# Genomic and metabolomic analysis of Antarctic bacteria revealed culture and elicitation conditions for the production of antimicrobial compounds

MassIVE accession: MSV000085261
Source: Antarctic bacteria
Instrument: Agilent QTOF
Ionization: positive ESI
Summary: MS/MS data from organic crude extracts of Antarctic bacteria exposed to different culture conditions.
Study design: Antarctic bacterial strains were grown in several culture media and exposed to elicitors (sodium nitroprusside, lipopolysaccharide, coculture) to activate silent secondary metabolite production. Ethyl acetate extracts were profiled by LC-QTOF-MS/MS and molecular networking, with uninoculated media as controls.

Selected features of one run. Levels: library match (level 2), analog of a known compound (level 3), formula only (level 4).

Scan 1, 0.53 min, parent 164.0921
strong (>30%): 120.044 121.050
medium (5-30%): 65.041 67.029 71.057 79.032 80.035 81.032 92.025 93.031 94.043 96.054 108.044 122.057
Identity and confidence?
C7H9N5, [M+H]+: 6-dimethylaminopurine or an isomer (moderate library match). c12ncnc(N(C)C)c1nc[nH]2. (Organoheterocyclic compounds > Imidazopyrimidines).
Annotated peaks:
67.029: C3H3N2+ loss of C4H7N3
92.025: C4H2N3+ loss of C3H8N2
96.054: C4H6N3+ loss of C3H4N2

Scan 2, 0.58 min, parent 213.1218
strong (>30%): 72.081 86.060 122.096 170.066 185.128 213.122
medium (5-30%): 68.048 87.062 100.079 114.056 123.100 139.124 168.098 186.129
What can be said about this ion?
Ion C10H17N2O3+, likely [M+H]+ of C10H16N2O3; structure open. Likely class: Carboxylic acids and derivatives. Estimated probability 0.97.
Annotated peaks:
68.048: C4H6N+ loss of C6H11NO3
72.081: C4H10N+ loss of C6H7NO3
86.060: C4H8NO+ loss of C6H9NO2
114.056: C5H8NO2+ loss of C5H9NO
122.096: C8H12N+ loss of C2H5NO3
139.124: C8H15N2+ loss of C2H2O3
185.128: C9H17N2O2+ loss of CO
213.122: C10H17N2O3+ (precursor)
Structure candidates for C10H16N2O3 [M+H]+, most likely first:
CC(C)C1NC(=O)C2CC(O)CN2C1=O 0.48
CC(C)C1NC(=O)C2C(O)CCN2C1=O 0.06
not listed 0.46

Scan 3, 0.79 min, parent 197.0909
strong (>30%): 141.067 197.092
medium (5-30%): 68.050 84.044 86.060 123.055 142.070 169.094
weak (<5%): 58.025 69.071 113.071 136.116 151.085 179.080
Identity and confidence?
The ion is C9H13N2O3+. Estimated probability 0.99.
Annotated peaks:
68.050: C4H6N+ loss of C5H7NO3
84.044: C4H6NO+ loss of C5H7NO2
86.060: C4H8NO+ loss of C5H5NO2
113.071: C5H9N2O+ loss of C4H4O2
123.055: C6H7N2O+ loss of C3H6O2
141.067: C6H9N2O2+ loss of C3H4O
151.085: C8H11N2O+ loss of CH2O2
179.080: C9H11N2O2+ loss of H2O
197.092: C9H13N2O3+ (precursor)
Structure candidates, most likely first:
CC=C1NC(=O)C2CC(O)CN2C1=O as [M+H]+ (in silico) 0.11
O=C1NC(CCO)C(=O)N2CC(O)CC12 as [M+H-H2O]+ 0.05
not listed 0.84

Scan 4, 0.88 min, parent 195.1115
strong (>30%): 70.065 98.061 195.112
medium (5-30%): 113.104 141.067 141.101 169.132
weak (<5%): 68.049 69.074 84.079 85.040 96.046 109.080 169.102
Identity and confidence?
The ion is C10H15N2O2+. Estimated probability 1.00.
Annotated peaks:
68.049: C4H6N+ loss of C6H9NO2
70.065: C4H8N+ loss of C6H7NO2
84.079: C5H10N+ loss of C5H5NO2
85.040: C3H5N2O+ loss of C7H10O
98.061: C5H8NO+ loss of C5H7NO
141.067: C6H9N2O2+ loss of C4H6
141.101: C7H13N2O+ loss of C3H2O
195.112: C10H15N2O2+ (precursor)

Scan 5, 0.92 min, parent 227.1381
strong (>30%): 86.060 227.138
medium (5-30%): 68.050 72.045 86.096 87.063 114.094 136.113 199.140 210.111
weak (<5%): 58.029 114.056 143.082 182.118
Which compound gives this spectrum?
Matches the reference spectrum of cyclo(L-Leu-L-4-Hyp). Formula C11H18N2O3, ion [M+H]+, structure CC(C)CC1NC(=O)C2CC(O)CN2C1=O. A positional isomer or stereoisomer could give the same spectrum. Belongs to Organic acids and derivatives / Carboxylic acids and derivatives.
Annotated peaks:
68.050: C4H6N+ loss of C7H13NO3
72.045: C3H6NO+ loss of C8H13NO2
86.060: C4H8NO+ loss of C7H11NO2
86.096: C5H12N+ loss of C6H7NO3
114.056: C5H8NO2+ loss of C6H11NO
136.113: C9H14N+ loss of C2H5NO3
143.082: C6H11N2O2+ loss of C5H8O
182.118: C10H16NO2+ loss of CH3NO
210.111: C11H16NO3+ loss of NH3
227.138: C11H19N2O3+ (precursor)

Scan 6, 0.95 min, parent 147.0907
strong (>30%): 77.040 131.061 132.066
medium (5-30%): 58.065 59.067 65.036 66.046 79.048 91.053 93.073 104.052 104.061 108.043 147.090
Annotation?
Level 3: C9H10N2 | [M+H]+ | Dimethylbenzimidazole or isomer | Cc1cc2nc[nH]c2cc1C. Compound class: Organoheterocyclic compounds / Benzimidazoles.
Annotated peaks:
77.040: C6H5+ loss of C3H6N2
91.053: C7H7+ loss of C2H4N2
131.061: C8H7N2+ loss of CH4
147.090: C9H11N2+ (precursor)

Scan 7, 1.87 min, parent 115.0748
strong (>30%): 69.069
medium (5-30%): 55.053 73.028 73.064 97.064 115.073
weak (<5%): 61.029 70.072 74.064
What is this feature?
Ion C6H11O2+, likely [M+H]+ of C6H10O2; structure open. Likely class: Lactones. Estimated probability 0.95.
Annotated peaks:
55.053: C4H7+ loss of C2H4O2
69.069: C5H9+ loss of CH2O2
73.028: C3H5O2+ loss of C3H6
73.064: C4H9O+ loss of C2H2O
97.064: C6H9O+ loss of H2O

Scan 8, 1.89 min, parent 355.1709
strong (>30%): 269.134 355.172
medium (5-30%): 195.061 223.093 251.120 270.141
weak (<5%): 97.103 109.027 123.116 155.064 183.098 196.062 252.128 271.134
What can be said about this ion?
Ion C16H28NaO7+, likely [M+Na]+ of C16H28O7; structure open. Estimated probability 0.94.
Annotated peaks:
123.116: C9H15+
183.098: C8H16NaO3+ loss of C8H12O4
195.061: C8H12NaO4+ loss of C8H16O3
223.093: C10H16NaO4+ loss of C6H12O3
269.134: C12H22NaO5+ loss of C4H6O2
355.172: C16H28NaO7+ (precursor)
Structure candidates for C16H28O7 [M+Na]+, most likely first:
CCCCCC(O)CC(=O)OC(C)CC(=O)OC(C)CC(=O)O (in silico) 0.13
not listed 0.87

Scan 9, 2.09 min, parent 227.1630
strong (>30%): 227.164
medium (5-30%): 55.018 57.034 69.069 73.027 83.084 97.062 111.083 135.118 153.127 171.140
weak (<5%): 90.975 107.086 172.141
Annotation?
The ion is C13H23O3+. Estimated probability 1.00.
Annotated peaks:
55.018: C3H3O+ loss of C10H20O2
57.034: C3H5O+ loss of C10H18O2
69.069: C5H9+ loss of C8H14O3
73.027: C3H5O2+ loss of C10H18O
83.084: C6H11+ loss of C7H12O3
107.086: C8H11+ loss of C5H12O3
135.118: C10H15+ loss of C3H8O3
153.127: C10H17O+ loss of C3H6O2
227.164: C13H23O3+ (precursor)
Structure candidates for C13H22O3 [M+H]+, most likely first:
oxiran-2-ylmethyl dec-2-enoate, CCCCCCCC=CC(=O)OCC1CO1 0.24
not listed 0.76

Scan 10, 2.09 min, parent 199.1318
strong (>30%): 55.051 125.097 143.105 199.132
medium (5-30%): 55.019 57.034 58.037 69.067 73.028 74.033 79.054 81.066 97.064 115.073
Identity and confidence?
The ion is C11H19O3+. Estimated probability 0.99.
Annotated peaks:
55.019: C3H3O+ loss of C8H16O2
57.034: C3H5O+ loss of C8H14O2
73.028: C3H5O2+ loss of C8H14O
79.054: C6H7+ loss of C5H12O3
97.064: C6H9O+ loss of C5H10O2
125.097: C8H13O+ loss of C3H6O2
143.105: C8H15O2+ loss of C3H4O
199.132: C11H19O3+ (precursor)

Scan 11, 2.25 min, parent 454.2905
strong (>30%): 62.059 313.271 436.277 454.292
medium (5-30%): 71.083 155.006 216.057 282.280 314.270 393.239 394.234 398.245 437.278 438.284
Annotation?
Fragments are those of a lysophosphatidylethanolamine. Mass fits LPE 16:0, C21H44NO7P, as [M+H]+. The spectrum gives chain length, not branching or attachment site.
Annotated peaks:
62.059: C2H8NO+
282.280: C18H36NO+ loss of C3H9O6P
313.271: C19H37O3+ loss of C2H8NO4P
314.270: C18H36NO3+ loss of C3H9O4P
393.239: C19H38O6P+ loss of C2H7NO
394.234: C18H37NO6P+ loss of C3H8O
436.277: C21H43NO6P+ loss of H2O
454.292: C21H45NO7P+ (precursor)

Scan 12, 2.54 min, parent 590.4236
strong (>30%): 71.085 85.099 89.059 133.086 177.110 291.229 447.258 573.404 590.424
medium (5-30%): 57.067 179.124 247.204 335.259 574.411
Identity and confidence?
Ion C31H60NO9+, likely [M+NH4]+ of C31H56O9; structure open. Estimated probability 0.74.
Annotated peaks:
71.085: C5H11+
247.204: C17H27O+
291.229: C19H31O2+
447.258: C22H39O9+ loss of C9H21N
590.424: C31H60NO9+ (precursor)
Structure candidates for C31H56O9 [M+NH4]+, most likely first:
CCCCCCC(C)(C)c1ccc(OCCOCCOCCOCCOCCOCCOCCOCCO)cc1 0.19
CCCCCCCCCc1ccc(OCCOCCOCCOCCOCCOCCOCCOCCO)cc1 0.18
not listed 0.63

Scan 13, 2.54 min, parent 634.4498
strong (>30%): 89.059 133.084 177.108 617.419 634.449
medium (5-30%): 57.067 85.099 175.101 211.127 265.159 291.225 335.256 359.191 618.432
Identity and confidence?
Nonoxynol-9, CCCCCCCCCc1ccc(OCCOCCOCCOCCOCCOCCOCCOCCOCCO)cc1 or a close isomer (C33H60O10, [M+NH4]+). Estimated probability 0.94.
Annotated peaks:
89.059: C4H9O2+
133.084: C6H13O3+
265.159: C19H21O+
335.256: C21H35O3+
359.191: C14H31O10+
617.419: C33H61O10+ loss of NH3
634.449: C33H64NO10+ (precursor)
Structure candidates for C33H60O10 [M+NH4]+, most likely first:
Nonoxynol-9, CCCCCCCCCc1ccc(OCCOCCOCCOCCOCCOCCOCCOCCOCCO)cc1 0.28
CCCCCCC(C)(C)c1ccc(OCCOCCOCCOCCOCCOCCOCCOCCOCCO)cc1 0.07
CCC(C)CC(C)(CC)c1ccc(OCCOCCOCCOCCOCCOCCOCCOCCOCCO)cc1 0.03
not listed 0.62
